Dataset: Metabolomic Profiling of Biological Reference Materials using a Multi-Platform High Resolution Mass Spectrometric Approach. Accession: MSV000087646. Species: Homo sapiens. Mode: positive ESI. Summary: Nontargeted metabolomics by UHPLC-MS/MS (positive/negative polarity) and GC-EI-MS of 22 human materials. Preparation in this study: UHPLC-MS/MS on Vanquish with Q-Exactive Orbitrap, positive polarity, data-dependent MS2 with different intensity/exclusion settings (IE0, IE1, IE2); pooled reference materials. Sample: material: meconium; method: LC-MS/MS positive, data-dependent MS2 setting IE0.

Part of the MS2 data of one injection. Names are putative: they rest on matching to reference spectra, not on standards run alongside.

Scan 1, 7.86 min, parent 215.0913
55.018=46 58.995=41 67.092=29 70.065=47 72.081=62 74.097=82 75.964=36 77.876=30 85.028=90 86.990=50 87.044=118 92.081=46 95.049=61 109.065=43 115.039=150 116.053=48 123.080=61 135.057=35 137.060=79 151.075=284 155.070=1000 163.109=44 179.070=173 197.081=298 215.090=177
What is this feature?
Ion formula C10H15O5+; adduct and structure open. (p = 1.00).
Annotated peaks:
  215.090 C10H15O5+ (precursor)
  197.081 C10H13O4+
  179.070 C10H11O3+
  155.070 C8H11O3+
  151.075 C9H11O2+
  137.060 C8H9O2+
  123.080 C8H11O+
  115.039 C5H7O3+
  109.065 C7H9O+
  95.049 C6H7O+
  87.044 C4H7O2+
  85.028 C4H5O2+
  55.018 C3H3O+

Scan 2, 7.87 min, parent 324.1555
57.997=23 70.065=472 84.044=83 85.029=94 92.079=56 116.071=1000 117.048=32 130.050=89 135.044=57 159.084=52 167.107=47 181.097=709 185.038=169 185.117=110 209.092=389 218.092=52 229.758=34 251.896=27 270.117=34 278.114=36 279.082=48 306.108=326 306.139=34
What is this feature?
Ion C15H22N3O5+, likely [M+H]+ of C15H21N3O5; structure open. (p = 0.92).
Chance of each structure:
  O=C1CCC(C(=O)N2CCCC2C(=O)N2CCCC2C(=O)O)N1 as [M+H]+ (in silico) (0.23)
  Glu-Pro-Pro, NC(CCC(=O)O)C(=O)N1CCCC1C(=O)N1CCCC1C(=O)O as [M+H-H2O]+ (0.05)
  none of these (0.72)
Annotated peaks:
  218.092 C11H12N3O2+
  209.092 C10H13N2O3+
  185.117 C10H17O3+
  181.097 C9H13N2O2+
  167.107 C10H15O2+
  135.044 C8H7O2+
  130.050 C5H8NO3+
  116.071 C5H10NO2+
  85.029 C4H5O2+
  84.044 C4H6NO+
  70.065 C4H8N+

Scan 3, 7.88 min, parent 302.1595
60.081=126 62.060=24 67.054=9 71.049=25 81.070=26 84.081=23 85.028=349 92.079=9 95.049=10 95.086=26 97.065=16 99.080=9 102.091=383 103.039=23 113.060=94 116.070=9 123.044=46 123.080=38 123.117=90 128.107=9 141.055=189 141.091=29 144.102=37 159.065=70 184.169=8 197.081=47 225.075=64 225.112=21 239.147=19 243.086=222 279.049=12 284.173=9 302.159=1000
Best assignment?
Fragments are those of a acylcarnitine. Mass fits CAR 7:2;O2, C14H23NO6, as [M+H]+.
Annotated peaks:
  302.159 C14H24NO6+ (precursor)
  243.086 C11H15O6+
  225.112 C12H17O4+
  225.075 C11H13O5+
  197.081 C10H13O4+
  159.065 C7H11O4+
  144.102 C7H14NO2+
  141.091 C8H13O2+
  141.055 C7H9O3+
  123.117 C9H15+
  123.080 C8H11O+
  123.044 C7H7O2+
  113.060 C6H9O2+
  103.039 C4H7O3+
  102.091 C5H12NO+
  97.065 C6H9O+
  95.086 C7H11+
  85.028 C4H5O2+
  84.081 C5H10N+
  81.070 C6H9+
  71.049 C4H7O+
  62.060 C2H8NO+
  60.081 C3H10N+

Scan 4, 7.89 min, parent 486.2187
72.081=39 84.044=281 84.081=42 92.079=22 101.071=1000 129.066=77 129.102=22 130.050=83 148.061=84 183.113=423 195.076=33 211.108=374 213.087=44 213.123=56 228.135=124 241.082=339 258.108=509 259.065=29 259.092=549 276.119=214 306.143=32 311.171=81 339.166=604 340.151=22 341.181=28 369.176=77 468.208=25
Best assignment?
Ion C20H32N5O9+, likely [M+H]+ of C20H31N5O9; structure open. Class: Polypeptides. (p = 0.96).
Chance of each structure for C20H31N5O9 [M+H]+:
  CC(C)C(NC(=O)C1CCC(=O)N1)C(=O)NC(CCC(N)=O)C(=O)NC(CCC(=O)O)C(=O)O (in silico) (0.20)
  CCCC(NC(=O)C1CCC(=O)N1)C(=O)NC(CCC(N)=O)C(=O)NC(CCC(=O)O)C(=O)O (in silico) (0.03)
  none of these (0.77)
Annotated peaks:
  369.176 C16H25N4O6+
  276.119 C10H18N3O6+
  259.092 C10H15N2O6+
  258.108 C10H16N3O5+
  241.082 C10H13N2O5+
  228.135 C10H18N3O3+
  213.123 C10H17N2O3+
  213.087 C9H13N2O4+
  211.108 C10H15N2O3+
  183.113 C9H15N2O2+
  130.050 C5H8NO3+
  129.066 C5H9N2O2+
  101.071 C4H9N2O+
  84.081 C5H10N+
  84.044 C4H6NO+

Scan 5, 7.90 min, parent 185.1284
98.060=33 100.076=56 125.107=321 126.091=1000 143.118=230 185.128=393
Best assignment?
Ion formula C9H17N2O2+; adduct and structure open. Class: Pyrrolidines. (p = 1.00).
Annotated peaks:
  185.128 C9H17N2O2+ (precursor)
  143.118 C7H15N2O+
  126.091 C7H12NO+
  125.107 C7H13N2+
  100.076 C5H10NO+

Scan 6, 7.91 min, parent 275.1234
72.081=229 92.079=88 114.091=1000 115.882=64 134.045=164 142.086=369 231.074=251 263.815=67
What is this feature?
Ion C11H19N2O6+, likely [M+H]+ of C11H18N2O6; structure open. Class: Carboxylic acids and derivatives. (p = 0.97).
Annotated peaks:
  231.074 C9H13NO6+•
  142.086 C7H12NO2+
  134.045 C4H8NO4+
  114.091 C6H12NO+
  72.081 C4H10N+

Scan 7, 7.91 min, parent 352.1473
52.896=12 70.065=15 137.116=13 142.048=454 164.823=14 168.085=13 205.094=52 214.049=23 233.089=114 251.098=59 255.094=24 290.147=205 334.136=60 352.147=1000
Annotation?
Ion C14H23N3NaO6+, likely [M+Na]+ of C14H23N3O6; structure open. (p = 0.95).
Annotated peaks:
  352.147 C14H23N3NaO6+ (precursor)
  334.136 C14H21N3NaO5+
  290.147 C13H21N3NaO3+
  255.094 C9H16N2NaO5+
  233.089 C10H14N2NaO3+
  214.049 C12H8NO3+
  205.094 C9H14N2NaO2+
  142.048 C4H9NNaO3+

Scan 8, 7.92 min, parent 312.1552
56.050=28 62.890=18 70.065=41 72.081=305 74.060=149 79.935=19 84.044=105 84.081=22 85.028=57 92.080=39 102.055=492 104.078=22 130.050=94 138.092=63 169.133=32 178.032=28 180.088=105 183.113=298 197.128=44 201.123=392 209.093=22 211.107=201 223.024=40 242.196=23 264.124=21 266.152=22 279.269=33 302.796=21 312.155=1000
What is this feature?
Ion formula C14H22N3O5+; adduct and structure open. (p = 0.95).
Chance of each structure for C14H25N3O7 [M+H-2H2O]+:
  Glu-Val-Thr, CC(C)C(NC(=O)C(N)CCC(=O)O)C(=O)NC(C(=O)O)C(C)O (0.10)
  none of these (0.90)
Annotated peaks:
  312.155 C14H22N3O5+ (precursor)
  211.107 C10H15N2O3+
  201.123 C9H17N2O3+
  197.128 C10H17N2O2+
  183.113 C9H15N2O2+
  169.133 C9H17N2O+
  138.092 C8H12NO+
  130.050 C5H8NO3+
  102.055 C4H8NO2+
  85.028 C4H5O2+
  84.081 C5H10N+
  84.044 C4H6NO+
  74.060 C3H8NO+
  72.081 C4H10N+
  70.065 C4H8N+
  56.050 C3H6N+

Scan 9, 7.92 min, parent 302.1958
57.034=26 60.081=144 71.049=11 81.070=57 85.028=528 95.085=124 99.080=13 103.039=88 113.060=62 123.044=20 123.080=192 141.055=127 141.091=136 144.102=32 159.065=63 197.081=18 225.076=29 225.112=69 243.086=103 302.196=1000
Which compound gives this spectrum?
acylcarnitine; CAR 8:1;O; C15H27NO5; [M+H]+. The places of the oxygens and of any double bond are not determined.
Annotated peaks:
  302.196 C15H28NO5+ (precursor)
  225.112 C12H17O4+
  159.065 C7H11O4+
  144.102 C7H14NO2+
  141.091 C8H13O2+
  141.055 C7H9O3+
  123.080 C8H11O+
  113.060 C6H9O2+
  103.039 C4H7O3+
  95.085 C7H11+
  85.028 C4H5O2+
  81.070 C6H9+
  60.081 C3H10N+
  57.034 C3H5O+

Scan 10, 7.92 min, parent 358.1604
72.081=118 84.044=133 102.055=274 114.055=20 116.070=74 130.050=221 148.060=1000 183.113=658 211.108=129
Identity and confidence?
Ion formula C15H24N3O7+; adduct and structure open. (p = 0.99).
Chance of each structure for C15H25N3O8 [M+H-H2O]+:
  Glu-Val-Glu, CC(C)C(NC(=O)C(N)CCC(=O)O)C(=O)NC(CCC(=O)O)C(=O)O (0.10)
  none of these (0.90)
Annotated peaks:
  211.108 C10H15N2O3+
  183.113 C9H15N2O2+
  148.060 C5H10NO4+
  130.050 C5H8NO3+
  116.070 C5H10NO2+
  102.055 C4H8NO2+
  84.044 C4H6NO+
  72.081 C4H10N+

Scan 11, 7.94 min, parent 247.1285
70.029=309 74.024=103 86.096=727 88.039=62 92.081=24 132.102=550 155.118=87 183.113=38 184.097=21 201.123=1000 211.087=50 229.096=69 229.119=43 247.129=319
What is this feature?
Ion C10H19N2O5+, likely [M+H]+ of C10H18N2O5; structure open. (p = 0.99).
Chance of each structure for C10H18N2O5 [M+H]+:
  beta-Aspartylleucine, CC(C)CC(NC(=O)CC(N)C(=O)O)C(=O)O (0.43)
  Asp-Ile, CCC(C)C(NC(=O)C(N)CC(=O)O)C(=O)O (0.03)
  none of these (0.54)
Annotated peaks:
  247.129 C10H19N2O5+ (precursor)
  229.119 C10H17N2O4+
  201.123 C9H17N2O3+
  155.118 C8H15N2O+
  132.102 C6H14NO2+
  88.039 C3H6NO2+
  86.096 C5H12N+
  74.024 C2H4NO2+
  70.029 C3H4NO+

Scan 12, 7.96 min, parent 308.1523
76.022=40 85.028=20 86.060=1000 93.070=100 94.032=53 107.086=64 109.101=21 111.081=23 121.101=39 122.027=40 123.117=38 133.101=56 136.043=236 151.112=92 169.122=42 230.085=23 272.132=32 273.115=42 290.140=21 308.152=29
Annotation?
Ion formula probably C13H26NO5S+. (p = 0.53).
Annotated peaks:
  308.152 C13H26NO5S+ (precursor)
  273.115 C13H21O4S+
  169.122 C10H17O2+
  151.112 C10H15O+
  136.043 C4H10NO2S+
  133.101 C10H13+
  107.086 C8H11+
  94.032 C2H8NOS+
  93.070 C7H9+
  86.060 C4H8NO+
  76.022 C2H6NS+

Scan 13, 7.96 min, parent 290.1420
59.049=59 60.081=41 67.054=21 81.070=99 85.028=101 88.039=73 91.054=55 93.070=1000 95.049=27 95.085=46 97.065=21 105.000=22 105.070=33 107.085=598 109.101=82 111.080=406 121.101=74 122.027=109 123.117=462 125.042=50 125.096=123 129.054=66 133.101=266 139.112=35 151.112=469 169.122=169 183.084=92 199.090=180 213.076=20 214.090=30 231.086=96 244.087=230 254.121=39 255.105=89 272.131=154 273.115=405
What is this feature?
Ion formula C13H24NO4S+; adduct and structure open. (p = 1.00).
Annotated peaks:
  273.115 C13H21O4S+
  272.131 C13H22NO3S+
  255.105 C13H19O3S+
  183.084 C10H15OS+
  169.122 C10H17O2+
  151.112 C10H15O+
  133.101 C10H13+
  129.054 C6H9O3+
  125.096 C8H13O+
  125.042 C7H9S+
  123.117 C9H15+
  122.027 C3H8NO2S+
  121.101 C9H13+
  111.080 C7H11O+
  109.101 C8H13+
  107.085 C8H11+
  95.085 C7H11+
  93.070 C7H9+
  91.054 C7H7+
  88.039 C3H6NO2+
  85.028 C4H5O2+
  81.070 C6H9+
  60.081 C3H10N+
  59.049 C3H7O+

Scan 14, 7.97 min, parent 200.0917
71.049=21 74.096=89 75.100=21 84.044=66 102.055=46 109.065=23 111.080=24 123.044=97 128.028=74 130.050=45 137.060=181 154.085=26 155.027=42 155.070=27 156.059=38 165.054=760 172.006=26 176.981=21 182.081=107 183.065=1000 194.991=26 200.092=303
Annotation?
Ion formula C9H14NO4+; adduct and structure open. (p = 0.99).
Annotated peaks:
  200.092 C9H14NO4+ (precursor)
  183.065 C9H11O4+
  182.081 C9H12NO3+
  165.054 C9H9O3+
  137.060 C8H9O2+
  130.050 C5H8NO3+
  123.044 C7H7O2+
  102.055 C4H8NO2+
  84.044 C4H6NO+

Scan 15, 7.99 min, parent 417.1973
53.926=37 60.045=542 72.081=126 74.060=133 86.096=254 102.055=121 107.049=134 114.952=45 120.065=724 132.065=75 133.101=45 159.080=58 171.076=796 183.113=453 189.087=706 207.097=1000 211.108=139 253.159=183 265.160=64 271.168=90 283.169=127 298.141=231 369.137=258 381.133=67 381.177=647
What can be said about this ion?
Ion C17H29N4O8+, likely [M+H]+ of C17H28N4O8; structure open. Class: Polypeptides. (p = 0.96).
Annotated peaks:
  381.177 C17H25N4O6+
  298.141 C13H20N3O5+
  211.108 C10H15N2O3+
  207.097 C7H15N2O5+
  189.087 C7H13N2O4+
  183.113 C9H15N2O2+
  171.076 C7H11N2O3+
  159.080 C11H11O+
  133.101 C10H13+
  132.065 C5H10NO3+
  120.065 C4H10NO3+
  107.049 C7H7O+
  102.055 C4H8NO2+
  86.096 C5H12N+
  74.060 C3H8NO+
  72.081 C4H10N+
  60.045 C2H6NO+

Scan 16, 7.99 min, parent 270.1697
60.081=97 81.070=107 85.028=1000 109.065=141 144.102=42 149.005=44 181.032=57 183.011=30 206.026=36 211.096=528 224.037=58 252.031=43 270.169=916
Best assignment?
CAR 7:2, C14H23NO4, [M+H]+; acylcarnitine by its class-specific fragments.
Annotated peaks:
  270.169 C14H24NO4+ (precursor)
  211.096 C11H15O4+
  144.102 C7H14NO2+
  109.065 C7H9O+
  85.028 C4H5O2+
  81.070 C6H9+
  60.081 C3H10N+

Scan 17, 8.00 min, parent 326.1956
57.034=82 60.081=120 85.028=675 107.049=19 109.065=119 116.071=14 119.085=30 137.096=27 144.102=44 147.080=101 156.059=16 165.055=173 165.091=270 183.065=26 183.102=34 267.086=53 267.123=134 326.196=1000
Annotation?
acylcarnitine; CAR 10:3;O; C17H27NO5; [M+H]+.
Annotated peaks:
  326.196 C17H28NO5+ (precursor)
  267.123 C14H19O5+
  183.102 C10H15O3+
  165.091 C10H13O2+
  165.055 C9H9O3+
  147.080 C10H11O+
  144.102 C7H14NO2+
  119.085 C9H11+
  109.065 C7H9O+
  85.028 C4H5O2+
  60.081 C3H10N+
  57.034 C3H5O+

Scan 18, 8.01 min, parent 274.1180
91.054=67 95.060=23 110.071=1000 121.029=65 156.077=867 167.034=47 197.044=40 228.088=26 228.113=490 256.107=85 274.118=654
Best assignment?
Level 2: C14H15N3O3 | [M+H]+ | O=C(Cc1ccccc1)NC(Cc1cnc[nH]1)C(=O)O.
Annotated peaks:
  274.118 C14H16N3O3+ (precursor)
  256.107 C14H14N3O2+
  228.113 C13H14N3O+
  156.077 C6H10N3O2+ (piece *NC(Cc1cnc[nH]1)C(=O)O)
  110.071 C5H8N3+ histidine immonium
  95.060 C5H7N2+
  91.054 C7H7+ benzyl/tropylium
